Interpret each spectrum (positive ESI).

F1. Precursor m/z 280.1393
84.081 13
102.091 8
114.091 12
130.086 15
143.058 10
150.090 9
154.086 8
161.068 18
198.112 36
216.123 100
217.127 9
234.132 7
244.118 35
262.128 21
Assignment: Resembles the [M+H]+ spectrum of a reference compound (CC(C)(C)C(N)C(=O)OCC(=O)C(O)C(O)C(O)CO, m/z 294.1547); the precursor differs by -CH2. That gives C11H21NO7 ([M+H]+). The scaffold is a hypothesis. Observed at 19 s.
Peak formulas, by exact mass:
- 262.128: C11H20NO6+ (loss of H2O)
- 244.118: C11H18NO5+ (loss of 2 H2O)
- 234.132: C10H20NO5+ (loss of CH2O2)
- 216.123: C10H18NO4+ (loss of CH2O2 + H2O)
- 198.112: C10H16NO3+ (loss of CH6O4)
- 154.086: C8H12NO2+
- 130.086: C6H12NO2+
- 114.091: C6H12NO+
- 102.091: C5H12NO+
- 84.081: C5H10N+

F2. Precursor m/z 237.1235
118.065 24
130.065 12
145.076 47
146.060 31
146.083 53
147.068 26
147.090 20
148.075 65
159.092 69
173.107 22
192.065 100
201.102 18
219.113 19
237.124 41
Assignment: Best ion formula, uncertain: C12H17N2O3+. Observed at 28 s.
Peak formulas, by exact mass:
- 237.124: precursor
- 219.113: C12H15N2O2+ (loss of H2O)
- 201.102: C12H13N2O+ (loss of 2 H2O)
- 192.065: C10H10NO3+ (loss of C2H7N)
- 173.107: C11H13N2+ (loss of CH2O2 + H2O)
- 159.092: C10H11N2+ (loss of C2H6O3)
- 148.075: C9H10NO+ (loss of C3H7NO2)
- 147.068: C9H9NO+•
- 146.083: C9H10N2+•
- 146.060: C9H8NO+ (loss of C3H9NO2)
- 145.076: C9H9N2+ (loss of C3H8O3)
- 130.065: C9H8N+
- 118.065: C8H8N+

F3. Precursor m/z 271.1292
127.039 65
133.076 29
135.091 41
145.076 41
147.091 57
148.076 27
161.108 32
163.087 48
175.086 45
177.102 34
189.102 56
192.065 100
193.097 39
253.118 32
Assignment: Best ion formula, uncertain: C12H19N2O5+. Observed at 28 s.
Peak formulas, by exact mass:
- 253.118: C12H17N2O4+ (loss of H2O)
- 193.097: C10H13N2O2+ (loss of C2H6O3)
- 192.065: C10H10NO3+ (loss of C2H9NO2)
- 189.102: C11H13N2O+ (loss of CH6O4)
- 177.102: C10H13N2O+ (loss of C2H6O4)
- 175.086: C10H11N2O+ (loss of C2H8O4)
- 163.087: C9H11N2O+
- 161.108: C10H13N2+
- 148.076: C9H10NO+
- 147.091: C9H11N2+
- 145.076: C9H9N2+
- 135.091: C8H11N2+
- 133.076: C8H9N2+
- 127.039: C6H7O3+

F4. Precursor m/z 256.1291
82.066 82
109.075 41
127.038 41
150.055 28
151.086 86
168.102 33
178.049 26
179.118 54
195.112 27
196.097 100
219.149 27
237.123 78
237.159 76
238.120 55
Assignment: Ion C11H18N3O4+; neutral C11H17N3O4, RDBE 5; structure open. Observed at 29 s.
Peak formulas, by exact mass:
- 196.097: C10H14NO3+ (loss of CH4N2O)
- 195.112: C10H15N2O2+ (loss of CH3NO2)
- 179.118: C10H15N2O+ (loss of CH3NO3)
- 178.049: C9H8NO3+ (loss of C2H10N2O)
- 168.102: C9H14NO2+ (loss of C2H4N2O2)
- 151.086: C8H11N2O+
- 150.055: C8H8NO2+
- 127.038: C6H7O3+
- 109.075: C6H9N2+
- 82.066: C5H8N+

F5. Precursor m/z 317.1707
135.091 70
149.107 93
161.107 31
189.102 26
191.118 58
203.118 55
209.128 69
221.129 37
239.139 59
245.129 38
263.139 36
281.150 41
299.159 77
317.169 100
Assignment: C14H25N2O6+; most likely C14H24N2O6 as [M+H]+. No structure assigned. Class: Diazines. Observed at 33 s.
Peak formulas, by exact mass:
- 317.169: precursor
- 299.159: C14H23N2O5+ (loss of H2O)
- 281.150: C14H21N2O4+ (loss of 2 H2O)
- 263.139: C14H19N2O3+ (loss of 3 H2O)
- 245.129: C14H17N2O2+ (loss of H8O4)
- 239.139: C12H19N2O3+ (loss of C2H6O3)
- 221.129: C12H17N2O2+ (loss of C2H8O4)
- 209.128: C11H17N2O2+
- 203.118: C12H15N2O+
- 191.118: C11H15N2O+
- 189.102: C11H13N2O+
- 161.107: C10H13N2+
- 149.107: C9H13N2+
- 135.091: C8H11N2+
Chance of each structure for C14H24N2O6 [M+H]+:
- CC(c1cnc(C(C)C(O)C(O)CO)cn1)C(O)C(O)CO: 0.18
- not listed: 0.82

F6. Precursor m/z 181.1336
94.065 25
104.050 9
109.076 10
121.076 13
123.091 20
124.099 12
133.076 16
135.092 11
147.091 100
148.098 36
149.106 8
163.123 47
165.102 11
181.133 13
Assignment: C10H17N2O+; most likely C10H16N2O as [M+H]+. No structure assigned. Observed at 33 s.
Peak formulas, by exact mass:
- 181.133: precursor
- 165.102: C9H13N2O+ (loss of CH4)
- 163.123: C10H15N2+ (loss of H2O)
- 147.091: C9H11N2+ (loss of CH6O)
- 135.092: C8H11N2+ (loss of C2H6O)
- 133.076: C8H9N2+ (loss of C2H8O)
- 123.091: C7H11N2+ (loss of C3H6O)
- 121.076: C7H9N2+ (loss of C3H8O)
- 109.076: C6H9N2+ (loss of C4H8O)
- 104.050: C7H6N+ (loss of C3H11NO)
- 94.065: C6H8N+ (loss of C4H9NO)

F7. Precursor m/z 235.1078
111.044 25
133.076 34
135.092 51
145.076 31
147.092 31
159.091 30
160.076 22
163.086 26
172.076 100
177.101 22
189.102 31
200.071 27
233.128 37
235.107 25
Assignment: C12H15N2O3+; most likely C12H14N2O3 as [M+H]+. No structure assigned. Observed at 34 s.
Peak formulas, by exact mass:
- 235.107: precursor
- 200.071: C12H10NO2+ (loss of H2O + NH3)
- 189.102: C11H13N2O+ (loss of CH2O2)
- 177.101: C10H13N2O+ (loss of C2H2O2)
- 172.076: C11H10NO+ (loss of CH5NO2)
- 163.086: C9H11N2O+ (loss of C3H4O2)
- 160.076: C10H10NO+ (loss of C2H5NO2)
- 159.091: C10H11N2+ (loss of C2H4O3)
- 147.092: C9H11N2+ (loss of C3H4O3)
- 145.076: C9H9N2+ (loss of C3H6O3)
- 135.092: C8H11N2+
- 133.076: C8H9N2+
- 111.044: C6H7O2+

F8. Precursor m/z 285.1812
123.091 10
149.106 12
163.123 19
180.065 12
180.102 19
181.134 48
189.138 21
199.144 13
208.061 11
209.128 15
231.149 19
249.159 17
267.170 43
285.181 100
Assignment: Level 4: C14H24N2O4 | [M+H]+. Observed at 38 s.
Peak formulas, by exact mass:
- 285.181: precursor
- 267.170: C14H23N2O3+ (loss of H2O)
- 249.159: C14H21N2O2+ (loss of 2 H2O)
- 231.149: C14H19N2O+ (loss of 3 H2O)
- 209.128: C11H17N2O2+ (loss of C3H8O2)
- 199.144: C10H19N2O2+ (loss of C4H6O2)
- 189.138: C12H17N2+ (loss of C2H8O4)
- 181.134: C10H17N2O+
- 180.102: C10H14NO2+
- 163.123: C10H15N2+
- 123.091: C7H11N2+

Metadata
Sample origin: Solanum tuberosum
Acquired on: maXis
Preparation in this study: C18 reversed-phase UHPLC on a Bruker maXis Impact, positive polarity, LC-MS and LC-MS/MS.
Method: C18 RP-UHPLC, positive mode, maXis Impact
Data set: Food potato 2018
